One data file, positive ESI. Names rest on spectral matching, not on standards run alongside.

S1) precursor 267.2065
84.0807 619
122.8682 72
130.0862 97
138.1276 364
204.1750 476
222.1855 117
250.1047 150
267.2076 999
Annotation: C15H27N2O2+; most likely C15H26N2O2 as [M+H]+. No structure assigned. Likely class: Carboxylic acids and derivatives. Estimated probability 0.95. RT 4.2 min.
Chance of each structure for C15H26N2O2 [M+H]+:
2-amino-6-(2-pentylpyrrol-1-yl)hexanoic acid, CCCCCc1cccn1CCCCC(N)C(=O)O, p=57%
CCCC=CCC=CC=NCCCCC(N)C(=O)O (in silico), p=3%
something else, p=40%
Assigned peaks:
84.0807 C5H10N+
130.0862 C6H12NO2+
138.1276 C9H16N+
204.1750 C14H22N+ (loss of CH5NO2)
222.1855 C14H24NO+ (loss of CH3NO)
267.2076 C15H27N2O2+ precursor

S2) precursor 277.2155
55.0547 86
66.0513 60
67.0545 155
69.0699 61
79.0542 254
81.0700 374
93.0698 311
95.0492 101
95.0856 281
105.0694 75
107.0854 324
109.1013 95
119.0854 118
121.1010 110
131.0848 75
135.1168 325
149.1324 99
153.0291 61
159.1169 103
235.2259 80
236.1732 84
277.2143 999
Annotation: Tentative: FA 18:4 (C18H28O2, [M+H]+). (fatty acid). RT 6.6 min.
Assigned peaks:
55.0547 C4H7+
67.0545 C5H7+
69.0699 C5H9+
79.0542 C6H7+
81.0700 C6H9+
93.0698 C7H9+
95.0856 C7H11+
105.0694 C8H9+
107.0854 C8H11+
109.1013 C8H13+
119.0854 C9H11+
121.1010 C9H13+
135.1168 C10H15+
149.1324 C11H17+
277.2143 C18H29O2+ precursor

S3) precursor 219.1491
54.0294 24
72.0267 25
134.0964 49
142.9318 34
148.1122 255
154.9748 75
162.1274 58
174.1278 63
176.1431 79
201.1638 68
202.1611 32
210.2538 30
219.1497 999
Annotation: C13H19N2O+; most likely C13H18N2O as [M+H]+. No structure assigned. Estimated probability 0.94. RT 6.7 min.
Assigned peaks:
134.0964 C9H12N+ (loss of C4H7NO)
148.1122 C10H14N+ (loss of C3H5NO)
162.1274 C11H16N+ (loss of C2H3NO)
174.1278 C12H16N+ (loss of CH3NO)
176.1431 C12H18N+ (loss of HNCO)
219.1497 C13H19N2O+ precursor

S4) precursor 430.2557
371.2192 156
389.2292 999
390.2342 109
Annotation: The ion is C23H37NNaO5+. This ion alone may not settle the call. Estimated probability 0.92. RT 3.3 min.
Assigned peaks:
371.2192 C21H32NaO4+ (loss of C2H5NO)
389.2292 C21H34NaO5+ (loss of C2H3N)

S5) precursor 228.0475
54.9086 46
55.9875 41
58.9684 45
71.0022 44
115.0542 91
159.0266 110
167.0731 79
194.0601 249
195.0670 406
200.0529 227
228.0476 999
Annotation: The ion is C13H10NOS+. Estimated probability 1.00. RT 5.6 min.
Assigned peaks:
115.0542 C9H7+
159.0266 C10H7S+ (loss of C3H3NO)
167.0731 C12H9N+•
194.0601 C13H8NO+ (loss of H2S)
195.0670 C13H9NO+•
200.0529 C12H10NS+ (loss of CO)
228.0476 C13H10NOS+ precursor

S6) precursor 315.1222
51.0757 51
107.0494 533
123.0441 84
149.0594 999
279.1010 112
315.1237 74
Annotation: C18H19O5+; most likely C18H18O5 as [M+H]+. No structure assigned. Estimated probability 0.90. RT 3.0 min.
Chance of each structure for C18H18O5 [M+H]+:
4'-Hydroxyenterolactone, O=C1OCC(Cc2ccc(O)c(O)c2)C1Cc1cccc(O)c1, p=11%
2'-Hydroxyenterolactone, O=C1OCC(Cc2cccc(O)c2O)C1Cc1cccc(O)c1, p=7%
COC(=O)c1cccc(CC2COc3ccc(O)cc3C2O)c1, p=4%
6'-Hydroxyenterolactone, O=C1OCC(Cc2cc(O)ccc2O)C1Cc1cccc(O)c1, p=4%
something else, p=74%
Assigned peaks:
107.0494 C7H7O+
123.0441 C7H7O2+
149.0594 C9H9O2+
279.1010 C18H15O3+ (loss of 2 H2O)
315.1237 C18H19O5+ precursor

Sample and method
Species: Rattus norvegicus
Acquired on: Q Exactive
Material: cecum
Extract: 50% MeOH
Method: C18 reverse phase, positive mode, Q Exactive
Setting: site NY
Project: CMI - SEED - Cecum Metabolomics
